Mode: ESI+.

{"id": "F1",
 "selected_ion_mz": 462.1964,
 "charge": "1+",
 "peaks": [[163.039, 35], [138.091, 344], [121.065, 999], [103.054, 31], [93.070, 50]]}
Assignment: The ion is C20H32NO11+. Collision energy 27.5.
Assigned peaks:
  m/z 138.091 C8H12NO+
  m/z 121.065 C8H9O+
  m/z 93.070 C7H9+

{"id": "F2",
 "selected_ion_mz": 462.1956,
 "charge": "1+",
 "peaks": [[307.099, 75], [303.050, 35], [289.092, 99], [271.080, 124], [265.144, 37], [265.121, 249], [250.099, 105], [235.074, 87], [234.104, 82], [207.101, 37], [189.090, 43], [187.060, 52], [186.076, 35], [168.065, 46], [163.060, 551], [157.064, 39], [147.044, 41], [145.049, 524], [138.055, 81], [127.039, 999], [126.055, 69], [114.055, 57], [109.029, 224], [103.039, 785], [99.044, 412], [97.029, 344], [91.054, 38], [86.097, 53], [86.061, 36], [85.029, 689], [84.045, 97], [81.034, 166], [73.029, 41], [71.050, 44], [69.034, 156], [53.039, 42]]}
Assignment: C20H32NO11+; most likely C20H28O11 as [M+NH4]+. No structure assigned. Likely class: Saccharolipids. Collision energy 27.5.
Assigned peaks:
  m/z 289.092 C12H17O8+
  m/z 250.099 C17H14O2+•
  m/z 189.090 C12H13O2+
  m/z 187.060 C8H11O5+
  m/z 168.065 C8H10NO3+
  m/z 163.060 C6H11O5+
  m/z 147.044 C9H7O2+
  m/z 145.049 C6H9O4+
  m/z 127.039 C6H7O3+
  m/z 109.029 C6H5O2+
  m/z 103.039 C4H7O3+
  m/z 99.044 C5H7O2+
  m/z 97.029 C5H5O2+
  m/z 85.029 C4H5O2+
  m/z 81.034 C5H5O+
  m/z 73.029 C3H5O2+
  m/z 71.050 C4H7O+
  m/z 69.034 C4H5O+
  m/z 53.039 C4H5+
Structure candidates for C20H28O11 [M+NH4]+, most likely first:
  CC(O)(CC(=O)O)CC(=O)OCC1OC(OCCc2ccc(O)cc2)C(O)C(O)C1O (in silico): 19%
  something else: 81%

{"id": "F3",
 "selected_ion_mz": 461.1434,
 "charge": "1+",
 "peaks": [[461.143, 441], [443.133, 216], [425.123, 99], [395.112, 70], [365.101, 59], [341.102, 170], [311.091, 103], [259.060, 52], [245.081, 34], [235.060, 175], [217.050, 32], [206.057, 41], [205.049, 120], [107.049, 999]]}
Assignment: The ion is C23H25O10+. Collision energy 27.5.
Assigned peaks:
  m/z 461.143 C23H25O10+ precursor
  m/z 443.133 C23H23O9+ loss of H2O
  m/z 425.123 C23H21O8+ loss of 2 H2O
  m/z 395.112 C22H19O7+ loss of CH6O3
  m/z 365.101 C21H17O6+ loss of C2H8O4
  m/z 341.102 C19H17O6+
  m/z 311.091 C18H15O5+
  m/z 259.060 C14H11O5+
  m/z 235.060 C12H11O5+
  m/z 205.049 C11H9O4+
  m/z 107.049 C7H7O+

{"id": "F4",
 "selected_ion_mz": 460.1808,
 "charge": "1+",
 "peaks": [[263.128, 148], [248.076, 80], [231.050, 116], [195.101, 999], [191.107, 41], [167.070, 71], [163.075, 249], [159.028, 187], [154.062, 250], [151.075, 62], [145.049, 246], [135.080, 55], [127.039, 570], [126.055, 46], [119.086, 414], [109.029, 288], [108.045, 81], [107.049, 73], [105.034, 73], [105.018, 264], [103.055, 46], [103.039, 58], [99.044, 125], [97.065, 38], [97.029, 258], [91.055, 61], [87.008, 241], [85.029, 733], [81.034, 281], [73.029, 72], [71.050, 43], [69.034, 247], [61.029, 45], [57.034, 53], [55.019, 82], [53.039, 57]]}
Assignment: C20H30NO11+; most likely C20H26O11 as [M+NH4]+. No structure assigned. Collision energy 27.5.
Assigned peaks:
  m/z 263.128 C15H19O4+
  m/z 248.076 C9H14NO7+
  m/z 231.050 C9H11O7+
  m/z 195.101 C11H15O3+
  m/z 191.107 C12H15O2+
  m/z 167.070 C9H11O3+
  m/z 163.075 C10H11O2+
  m/z 159.028 C6H7O5+
  m/z 154.062 C8H10O3+•
  m/z 151.075 C9H11O2+
  m/z 145.049 C6H9O4+
  m/z 135.080 C9H11O+
  m/z 127.039 C6H7O3+
  m/z 119.086 C9H11+
  m/z 109.029 C6H5O2+
  m/z 107.049 C7H7O+
  m/z 105.034 C7H5O+
  m/z 105.018 C3H5O4+
  m/z 103.055 C8H7+
  m/z 103.039 C4H7O3+
  m/z 99.044 C5H7O2+
  m/z 97.029 C5H5O2+
  m/z 91.055 C7H7+
  m/z 87.008 C3H3O3+
  m/z 85.029 C4H5O2+
  m/z 81.034 C5H5O+
  m/z 73.029 C3H5O2+
  m/z 71.050 C4H7O+
  m/z 69.034 C4H5O+
  m/z 61.029 C2H5O2+
  m/z 57.034 C3H5O+
  m/z 55.019 C3H3O+
  m/z 53.039 C4H5+
Structure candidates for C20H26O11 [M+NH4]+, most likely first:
  C=CCc1cc(OC)c(OC2OC(COC(=O)CC(=O)O)C(O)C(O)C2O)c(OC)c1 (in silico): 11%
  something else: 89%

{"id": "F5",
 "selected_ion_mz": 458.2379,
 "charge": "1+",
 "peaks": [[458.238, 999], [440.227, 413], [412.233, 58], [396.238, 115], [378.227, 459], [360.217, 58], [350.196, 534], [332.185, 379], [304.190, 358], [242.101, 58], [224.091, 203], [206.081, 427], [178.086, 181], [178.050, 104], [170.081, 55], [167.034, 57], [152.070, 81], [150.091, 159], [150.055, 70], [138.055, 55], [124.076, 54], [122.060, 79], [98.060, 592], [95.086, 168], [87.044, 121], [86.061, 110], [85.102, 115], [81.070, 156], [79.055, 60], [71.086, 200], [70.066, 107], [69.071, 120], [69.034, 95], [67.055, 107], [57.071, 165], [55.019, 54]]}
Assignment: The ion is C22H36NO9+. Collision energy 27.5.
Assigned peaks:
  m/z 458.238 C22H36NO9+ precursor
  m/z 440.227 C22H34NO8+ loss of H2O
  m/z 412.233 C21H34NO7+ loss of CH2O2
  m/z 396.238 C21H34NO6+ loss of CH2O3
  m/z 378.227 C21H32NO5+ loss of CH4O4
  m/z 360.217 C21H30NO4+ loss of CH6O5
  m/z 350.196 C19H28NO5+
  m/z 332.185 C19H26NO4+
  m/z 304.190 C18H26NO3+
  m/z 224.091 C11H14NO4+
  m/z 206.081 C11H12NO3+
  m/z 178.086 C10H12NO2+
  m/z 178.050 C9H8NO3+
  m/z 170.081 C8H12NO3+
  m/z 167.034 C8H7O4+
  m/z 152.070 C8H10NO2+
  m/z 150.091 C9H12NO+
  m/z 150.055 C8H8NO2+
  m/z 138.055 C7H8NO2+
  m/z 124.076 C7H10NO+
  m/z 122.060 C7H8NO+
  m/z 98.060 C5H8NO+
  m/z 95.086 C7H11+
  m/z 87.044 C4H7O2+
  m/z 86.061 C4H8NO+
  m/z 85.102 C6H13+
  m/z 81.070 C6H9+
  m/z 79.055 C6H7+
  m/z 71.086 C5H11+
  m/z 70.066 C4H8N+
  m/z 69.071 C5H9+
  m/z 69.034 C4H5O+
  m/z 67.055 C5H7+
  m/z 57.071 C4H9+
  m/z 55.019 C3H3O+

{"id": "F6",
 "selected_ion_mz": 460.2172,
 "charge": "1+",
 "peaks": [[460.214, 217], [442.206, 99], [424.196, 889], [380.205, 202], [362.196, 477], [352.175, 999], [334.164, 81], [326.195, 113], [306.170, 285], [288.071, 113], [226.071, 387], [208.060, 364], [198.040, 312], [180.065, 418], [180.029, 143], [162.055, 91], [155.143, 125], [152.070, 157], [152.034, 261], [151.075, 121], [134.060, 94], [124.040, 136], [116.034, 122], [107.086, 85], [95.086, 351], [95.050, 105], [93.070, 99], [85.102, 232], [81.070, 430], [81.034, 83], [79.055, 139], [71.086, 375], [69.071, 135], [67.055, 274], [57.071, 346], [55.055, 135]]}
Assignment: The ion is C21H34NO10+. Collision energy 27.5.
Assigned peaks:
  m/z 460.214 C21H34NO10+ precursor
  m/z 424.196 C21H30NO8+ loss of 2 H2O
  m/z 362.196 C20H28NO5+ loss of CH6O5
  m/z 352.175 C18H26NO6+
  m/z 334.164 C18H24NO5+
  m/z 306.170 C17H24NO4+
  m/z 288.071 C11H14NO8+
  m/z 226.071 C10H12NO5+
  m/z 208.060 C10H10NO4+
  m/z 198.040 C8H8NO5+
  m/z 180.065 C9H10NO3+
  m/z 180.029 C8H6NO4+
  m/z 162.055 C9H8NO2+
  m/z 155.143 C10H19O+
  m/z 152.034 C7H6NO3+
  m/z 151.075 C9H11O2+
  m/z 134.060 C8H8NO+
  m/z 124.040 C6H6NO2+
  m/z 116.034 C4H6NO3+
  m/z 107.086 C8H11+
  m/z 95.086 C7H11+
  m/z 95.050 C6H7O+
  m/z 93.070 C7H9+
  m/z 85.102 C6H13+
  m/z 81.070 C6H9+
  m/z 81.034 C5H5O+
  m/z 79.055 C6H7+
  m/z 71.086 C5H11+
  m/z 69.071 C5H9+
  m/z 67.055 C5H7+
  m/z 57.071 C4H9+
  m/z 55.055 C4H7+

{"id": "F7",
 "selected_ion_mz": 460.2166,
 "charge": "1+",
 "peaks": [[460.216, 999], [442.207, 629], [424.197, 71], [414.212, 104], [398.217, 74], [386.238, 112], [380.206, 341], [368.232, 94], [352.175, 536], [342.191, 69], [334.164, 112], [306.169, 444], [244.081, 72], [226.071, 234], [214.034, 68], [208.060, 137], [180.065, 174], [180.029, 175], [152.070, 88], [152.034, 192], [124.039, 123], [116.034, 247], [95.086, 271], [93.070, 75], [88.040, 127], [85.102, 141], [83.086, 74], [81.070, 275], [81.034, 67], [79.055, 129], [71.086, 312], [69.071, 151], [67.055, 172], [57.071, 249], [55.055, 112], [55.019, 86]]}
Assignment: The ion is C21H34NO10+. Collision energy 27.5.
Assigned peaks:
  m/z 460.216 C21H34NO10+ precursor
  m/z 442.207 C21H32NO9+ loss of H2O
  m/z 424.197 C21H30NO8+ loss of 2 H2O
  m/z 414.212 C20H32NO8+ loss of CH2O2
  m/z 398.217 C20H32NO7+ loss of CH2O3
  m/z 380.206 C20H30NO6+ loss of CH4O4
  m/z 352.175 C18H26NO6+
  m/z 342.191 C17H28NO6+
  m/z 306.169 C17H24NO4+
  m/z 244.081 C10H14NO6+
  m/z 226.071 C10H12NO5+
  m/z 214.034 C8H8NO6+
  m/z 208.060 C10H10NO4+
  m/z 180.065 C9H10NO3+
  m/z 180.029 C8H6NO4+
  m/z 152.070 C8H10NO2+
  m/z 152.034 C7H6NO3+
  m/z 124.039 C6H6NO2+
  m/z 116.034 C4H6NO3+
  m/z 95.086 C7H11+
  m/z 93.070 C7H9+
  m/z 88.040 C3H6NO2+
  m/z 85.102 C6H13+
  m/z 83.086 C6H11+
  m/z 81.070 C6H9+
  m/z 81.034 C5H5O+
  m/z 79.055 C6H7+
  m/z 71.086 C5H11+
  m/z 69.071 C5H9+
  m/z 67.055 C5H7+
  m/z 57.071 C4H9+
  m/z 55.055 C4H7+
  m/z 55.019 C3H3O+

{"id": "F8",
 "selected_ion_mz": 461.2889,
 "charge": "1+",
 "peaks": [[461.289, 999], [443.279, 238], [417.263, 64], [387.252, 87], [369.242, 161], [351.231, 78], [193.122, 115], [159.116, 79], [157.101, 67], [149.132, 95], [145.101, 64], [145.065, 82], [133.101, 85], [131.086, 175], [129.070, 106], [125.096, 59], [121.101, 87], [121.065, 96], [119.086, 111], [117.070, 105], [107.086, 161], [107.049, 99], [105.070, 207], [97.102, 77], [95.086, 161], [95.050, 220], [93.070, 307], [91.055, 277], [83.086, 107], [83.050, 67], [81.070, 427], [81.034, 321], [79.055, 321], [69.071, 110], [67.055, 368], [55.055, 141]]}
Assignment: The ion is C27H41O6+. Collision energy 27.5.
Assigned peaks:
  m/z 461.289 C27H41O6+ precursor
  m/z 443.279 C27H39O5+ loss of H2O
  m/z 417.263 C25H37O5+ loss of C2H4O
  m/z 387.252 C24H35O4+ loss of C3H6O2
  m/z 369.242 C24H33O3+ loss of C3H8O3
  m/z 351.231 C24H31O2+
  m/z 193.122 C12H17O2+
  m/z 159.116 C12H15+
  m/z 157.101 C12H13+
  m/z 149.132 C11H17+
  m/z 145.101 C11H13+
  m/z 145.065 C10H9O+
  m/z 133.101 C10H13+
  m/z 131.086 C10H11+
  m/z 129.070 C10H9+
  m/z 125.096 C8H13O+
  m/z 121.101 C9H13+
  m/z 121.065 C8H9O+
  m/z 119.086 C9H11+
  m/z 117.070 C9H9+
  m/z 107.086 C8H11+
  m/z 107.049 C7H7O+
  m/z 105.070 C8H9+
  m/z 97.102 C7H13+
  m/z 95.086 C7H11+
  m/z 95.050 C6H7O+
  m/z 93.070 C7H9+
  m/z 91.055 C7H7+
  m/z 83.086 C6H11+
  m/z 83.050 C5H7O+
  m/z 81.070 C6H9+
  m/z 81.034 C5H5O+
  m/z 79.055 C6H7+
  m/z 69.071 C5H9+
  m/z 67.055 C5H7+
  m/z 55.055 C4H7+

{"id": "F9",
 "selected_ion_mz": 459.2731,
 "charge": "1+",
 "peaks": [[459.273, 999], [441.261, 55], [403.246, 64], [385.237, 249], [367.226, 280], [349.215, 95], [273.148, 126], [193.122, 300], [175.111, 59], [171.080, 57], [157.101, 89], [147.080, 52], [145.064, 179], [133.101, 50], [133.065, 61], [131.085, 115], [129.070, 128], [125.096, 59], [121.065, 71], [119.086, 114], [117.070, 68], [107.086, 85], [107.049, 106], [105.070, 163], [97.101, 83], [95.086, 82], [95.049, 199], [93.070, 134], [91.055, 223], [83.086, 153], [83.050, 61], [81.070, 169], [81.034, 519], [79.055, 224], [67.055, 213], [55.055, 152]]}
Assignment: The ion is C27H39O6+. Collision energy 27.5.
Assigned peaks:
  m/z 459.273 C27H39O6+ precursor
  m/z 385.237 C24H33O4+ loss of C3H6O2
  m/z 367.226 C24H31O3+ loss of C3H8O3
  m/z 349.215 C24H29O2+
  m/z 273.148 C17H21O3+
  m/z 193.122 C12H17O2+
  m/z 175.111 C12H15O+
  m/z 171.080 C12H11O+
  m/z 157.101 C12H13+
  m/z 147.080 C10H11O+
  m/z 145.064 C10H9O+
  m/z 133.101 C10H13+
  m/z 133.065 C9H9O+
  m/z 131.085 C10H11+
  m/z 129.070 C10H9+
  m/z 125.096 C8H13O+
  m/z 121.065 C8H9O+
  m/z 119.086 C9H11+
  m/z 117.070 C9H9+
  m/z 107.086 C8H11+
  m/z 107.049 C7H7O+
  m/z 105.070 C8H9+
  m/z 97.101 C7H13+
  m/z 95.086 C7H11+
  m/z 95.049 C6H7O+
  m/z 93.070 C7H9+
  m/z 91.055 C7H7+
  m/z 83.086 C6H11+
  m/z 83.050 C5H7O+
  m/z 81.070 C6H9+
  m/z 81.034 C5H5O+
  m/z 79.055 C6H7+
  m/z 67.055 C5H7+
  m/z 55.055 C4H7+

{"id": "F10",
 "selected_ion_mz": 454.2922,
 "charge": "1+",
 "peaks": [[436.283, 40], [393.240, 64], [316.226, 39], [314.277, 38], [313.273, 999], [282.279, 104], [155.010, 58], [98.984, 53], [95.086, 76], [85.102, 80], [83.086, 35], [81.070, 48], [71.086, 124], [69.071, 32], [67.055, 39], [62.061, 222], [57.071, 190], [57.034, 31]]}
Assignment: Lipid: LPE 16:0 (C21H44NO7P, [M+H]+). Branching and the place of the chain on the backbone are not determined. Collision energy 27.5.
Assigned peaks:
  m/z 436.283 C21H43NO6P+ loss of H2O
  m/z 393.240 C19H38O6P+ loss of C2H7NO
  m/z 313.273 C19H37O3+
  m/z 282.279 C18H36NO+
  m/z 155.010 C3H8O5P+
  m/z 98.984 H4O4P+
  m/z 95.086 C7H11+
  m/z 85.102 C6H13+
  m/z 81.070 C6H9+
  m/z 71.086 C5H11+
  m/z 62.061 C2H8NO+
  m/z 57.071 C4H9+

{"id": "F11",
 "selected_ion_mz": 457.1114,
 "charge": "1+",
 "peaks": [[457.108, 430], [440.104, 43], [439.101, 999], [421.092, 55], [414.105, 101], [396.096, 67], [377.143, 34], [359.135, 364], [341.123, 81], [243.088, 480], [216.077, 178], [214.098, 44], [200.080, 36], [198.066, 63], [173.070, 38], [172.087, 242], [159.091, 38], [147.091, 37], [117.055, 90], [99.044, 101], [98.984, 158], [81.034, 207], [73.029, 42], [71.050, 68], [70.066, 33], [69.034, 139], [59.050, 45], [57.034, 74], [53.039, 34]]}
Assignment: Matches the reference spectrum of flavin mononucleotide. Formula C17H21N4O9P, ion [M+H]+, structure c12nc3cc(C)c(C)cc3n(CC(O)C(O)C(O)COP(=O)(O)O)c-1nc(=O)[nH]c2=O. Compound class: Nucleosides, nucleotides, and analogues > Flavin nucleotides. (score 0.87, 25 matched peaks). Collision energy 27.5.
Assigned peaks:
  m/z 457.108 C17H22N4O9P+ precursor
  m/z 439.101 C17H20N4O8P+ loss of H2O
  m/z 421.092 C17H18N4O7P+ loss of 2 H2O
  m/z 414.105 C16H21N3O8P+ loss of HNCO
  m/z 396.096 C16H19N3O7P+ loss of CH3NO2
  m/z 359.135 C17H19N4O5+ loss of H3PO4
  m/z 216.077 C11H10N3O2+
  m/z 214.098 C12H12N3O+
  m/z 200.080 C4H15N3O4P+
  m/z 172.087 C10H10N3+
  m/z 117.055 C5H9O3+
  m/z 99.044 C5H7O2+
  m/z 98.984 H4O4P+
  m/z 81.034 C5H5O+
  m/z 71.050 C4H7O+
  m/z 70.066 C4H8N+
  m/z 69.034 C4H5O+
  m/z 59.050 C3H7O+
  m/z 57.034 C3H5O+
  m/z 53.039 C4H5+

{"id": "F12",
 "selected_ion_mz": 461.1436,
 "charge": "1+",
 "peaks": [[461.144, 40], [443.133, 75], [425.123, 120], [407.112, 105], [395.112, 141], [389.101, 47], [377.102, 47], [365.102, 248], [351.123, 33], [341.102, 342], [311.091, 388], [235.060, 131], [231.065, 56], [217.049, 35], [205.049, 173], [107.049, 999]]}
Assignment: C23H25O10+; most likely C23H24O10 as [M+H]+. No structure assigned. Collision energy 27.5.
Assigned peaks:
  m/z 461.144 C23H25O10+ precursor
  m/z 443.133 C23H23O9+ loss of H2O
  m/z 425.123 C23H21O8+ loss of 2 H2O
  m/z 407.112 C23H19O7+ loss of 3 H2O
  m/z 395.112 C22H19O7+ loss of CH6O3
  m/z 389.101 C23H17O6+ loss of H8O4
  m/z 377.102 C22H17O6+ loss of CH8O4
  m/z 365.102 C21H17O6+ loss of C2H8O4
  m/z 341.102 C19H17O6+
  m/z 311.091 C18H15O5+
  m/z 235.060 C12H11O5+
  m/z 231.065 C13H11O4+
  m/z 205.049 C11H9O4+
  m/z 107.049 C7H7O+

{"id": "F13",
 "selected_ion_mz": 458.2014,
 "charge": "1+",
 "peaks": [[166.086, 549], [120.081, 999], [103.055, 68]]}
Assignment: Ion formula probably C21H32NO10+. Likely class: Carboxylic acids and derivatives. Collision energy 27.5.
Assigned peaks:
  m/z 166.086 C9H12NO2+
  m/z 120.081 C8H10N+
  m/z 103.055 C8H7+

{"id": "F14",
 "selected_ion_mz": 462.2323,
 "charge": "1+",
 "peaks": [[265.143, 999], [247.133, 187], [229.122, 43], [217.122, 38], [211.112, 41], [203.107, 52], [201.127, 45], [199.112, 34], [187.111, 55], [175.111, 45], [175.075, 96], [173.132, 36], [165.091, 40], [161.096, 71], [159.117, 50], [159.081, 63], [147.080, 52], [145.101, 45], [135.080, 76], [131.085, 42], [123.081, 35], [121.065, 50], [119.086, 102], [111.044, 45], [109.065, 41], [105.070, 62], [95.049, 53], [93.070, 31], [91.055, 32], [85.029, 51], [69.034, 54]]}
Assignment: C21H36NO10+; most likely C21H32O10 as [M+NH4]+. No structure assigned. Likely class: Prenol lipids. Collision energy 27.5.
Assigned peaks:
  m/z 265.143 C15H21O4+
  m/z 247.133 C15H19O3+
  m/z 211.112 C15H15O+
  m/z 203.107 C13H15O2+
  m/z 201.127 C14H17O+
  m/z 187.111 C13H15O+
  m/z 175.111 C12H15O+
  m/z 175.075 C11H11O2+
  m/z 165.091 C10H13O2+
  m/z 161.096 C11H13O+
  m/z 159.117 C12H15+
  m/z 159.081 C11H11O+
  m/z 147.080 C10H11O+
  m/z 145.101 C11H13+
  m/z 135.080 C9H11O+
  m/z 131.085 C10H11+
  m/z 121.065 C8H9O+
  m/z 119.086 C9H11+
  m/z 111.044 C6H7O2+
  m/z 109.065 C7H9O+
  m/z 105.070 C8H9+
  m/z 95.049 C6H7O+
  m/z 85.029 C4H5O2+
  m/z 69.034 C4H5O+
Structure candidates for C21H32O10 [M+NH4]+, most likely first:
  dihydrophaseic acid 4-O-glucoside, CC(C=CC1(O)C2(C)COC1(C)CC(OC1OC(CO)C(O)C(O)C1O)C2)=CC(=O)O: 27%
  CC1C2(OC3OC(CO)C(O)C(O)C3O)CC34CC(=O)OC3(CC(O)C4C)C1(C)CO2: 5%
  something else: 68%

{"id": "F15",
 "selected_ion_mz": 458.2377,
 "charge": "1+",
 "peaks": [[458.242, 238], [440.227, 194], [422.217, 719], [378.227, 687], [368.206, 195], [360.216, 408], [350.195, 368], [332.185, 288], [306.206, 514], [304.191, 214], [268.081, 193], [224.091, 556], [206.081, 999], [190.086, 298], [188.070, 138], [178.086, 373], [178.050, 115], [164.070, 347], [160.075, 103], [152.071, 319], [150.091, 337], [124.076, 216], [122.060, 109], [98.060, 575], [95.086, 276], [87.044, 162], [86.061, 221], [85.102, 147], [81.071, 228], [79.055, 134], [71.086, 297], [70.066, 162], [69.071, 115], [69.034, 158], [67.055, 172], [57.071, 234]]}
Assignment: The ion is C22H36NO9+. Collision energy 27.5.
Assigned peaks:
  m/z 458.242 C22H36NO9+ precursor
  m/z 440.227 C22H34NO8+ loss of H2O
  m/z 422.217 C22H32NO7+ loss of 2 H2O
  m/z 378.227 C21H32NO5+ loss of CH4O4
  m/z 360.216 C21H30NO4+ loss of CH6O5
  m/z 350.195 C19H28NO5+
  m/z 332.185 C19H26NO4+
  m/z 306.206 C18H28NO3+
  m/z 304.191 C18H26NO3+
  m/z 224.091 C11H14NO4+
  m/z 206.081 C11H12NO3+
  m/z 190.086 C11H12NO2+
  m/z 188.070 C11H10NO2+
  m/z 178.086 C10H12NO2+
  m/z 178.050 C9H8NO3+
  m/z 164.070 C9H10NO2+
  m/z 160.075 C10H10NO+
  m/z 152.071 C8H10NO2+
  m/z 150.091 C9H12NO+
  m/z 124.076 C7H10NO+
  m/z 122.060 C7H8NO+
  m/z 98.060 C5H8NO+
  m/z 95.086 C7H11+
  m/z 87.044 C4H7O2+
  m/z 86.061 C4H8NO+
  m/z 85.102 C6H13+
  m/z 81.071 C6H9+
  m/z 79.055 C6H7+
  m/z 71.086 C5H11+
  m/z 70.066 C4H8N+
  m/z 69.071 C5H9+
  m/z 69.034 C4H5O+
  m/z 67.055 C5H7+
  m/z 57.071 C4H9+

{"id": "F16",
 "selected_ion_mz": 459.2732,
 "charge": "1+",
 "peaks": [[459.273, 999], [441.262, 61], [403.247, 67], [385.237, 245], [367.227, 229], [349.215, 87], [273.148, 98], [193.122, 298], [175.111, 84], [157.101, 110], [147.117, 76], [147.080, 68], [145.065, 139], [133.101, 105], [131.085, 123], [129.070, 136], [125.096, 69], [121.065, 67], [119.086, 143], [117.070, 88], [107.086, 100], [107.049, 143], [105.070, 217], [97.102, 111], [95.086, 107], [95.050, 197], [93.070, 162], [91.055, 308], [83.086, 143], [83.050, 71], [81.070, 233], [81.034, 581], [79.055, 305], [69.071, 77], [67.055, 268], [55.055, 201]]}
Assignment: The ion is C27H39O6+. Collision energy 27.5.
Assigned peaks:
  m/z 459.273 C27H39O6+ precursor
  m/z 403.247 C24H35O5+ loss of C3H4O
  m/z 385.237 C24H33O4+ loss of C3H6O2
  m/z 367.227 C24H31O3+ loss of C3H8O3
  m/z 349.215 C24H29O2+
  m/z 273.148 C17H21O3+
  m/z 193.122 C12H17O2+
  m/z 175.111 C12H15O+
  m/z 157.101 C12H13+
  m/z 147.117 C11H15+
  m/z 147.080 C10H11O+
  m/z 145.065 C10H9O+
  m/z 133.101 C10H13+
  m/z 131.085 C10H11+
  m/z 129.070 C10H9+
  m/z 125.096 C8H13O+
  m/z 121.065 C8H9O+
  m/z 119.086 C9H11+
  m/z 117.070 C9H9+
  m/z 107.086 C8H11+
  m/z 107.049 C7H7O+
  m/z 105.070 C8H9+
  m/z 97.102 C7H13+
  m/z 95.086 C7H11+
  m/z 95.050 C6H7O+
  m/z 93.070 C7H9+
  m/z 91.055 C7H7+
  m/z 83.086 C6H11+
  m/z 83.050 C5H7O+
  m/z 81.070 C6H9+
  m/z 81.034 C5H5O+
  m/z 79.055 C6H7+
  m/z 69.071 C5H9+
  m/z 67.055 C5H7+
  m/z 55.055 C4H7+

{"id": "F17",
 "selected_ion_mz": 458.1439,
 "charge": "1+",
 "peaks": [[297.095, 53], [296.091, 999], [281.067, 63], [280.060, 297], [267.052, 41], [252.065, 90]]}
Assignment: Ion formula probably C23H24NO9+. Collision energy 27.5.
Assigned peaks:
  m/z 296.091 C17H14NO4+
  m/z 281.067 C13H13O7+
  m/z 280.060 C16H10NO4+
  m/z 252.065 C15H10NO3+

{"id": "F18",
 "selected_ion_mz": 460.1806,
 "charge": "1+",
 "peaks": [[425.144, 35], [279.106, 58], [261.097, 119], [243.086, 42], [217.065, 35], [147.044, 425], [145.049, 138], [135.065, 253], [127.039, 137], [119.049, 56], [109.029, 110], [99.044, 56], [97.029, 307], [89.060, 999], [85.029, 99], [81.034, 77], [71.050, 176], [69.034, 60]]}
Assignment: C20H30NO11+; most likely C20H26O11 as [M+NH4]+. No structure assigned. Collision energy 27.5.
Assigned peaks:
  m/z 261.097 C11H17O7+
  m/z 243.086 C11H15O6+
  m/z 147.044 C9H7O2+
  m/z 145.049 C6H9O4+
  m/z 135.065 C5H11O4+
  m/z 127.039 C6H7O3+
  m/z 119.049 C8H7O+
  m/z 109.029 C6H5O2+
  m/z 99.044 C5H7O2+
  m/z 97.029 C5H5O2+
  m/z 89.060 C4H9O2+
  m/z 85.029 C4H5O2+
  m/z 81.034 C5H5O+
  m/z 71.050 C4H7O+
  m/z 69.034 C4H5O+

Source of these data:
Organism listed for the study: Houttuynia cordata
Mass spectrometer: Q Exactive
Data set: Reference metabolome of Houttuynia cordata, several tissues, redundant spectra removed
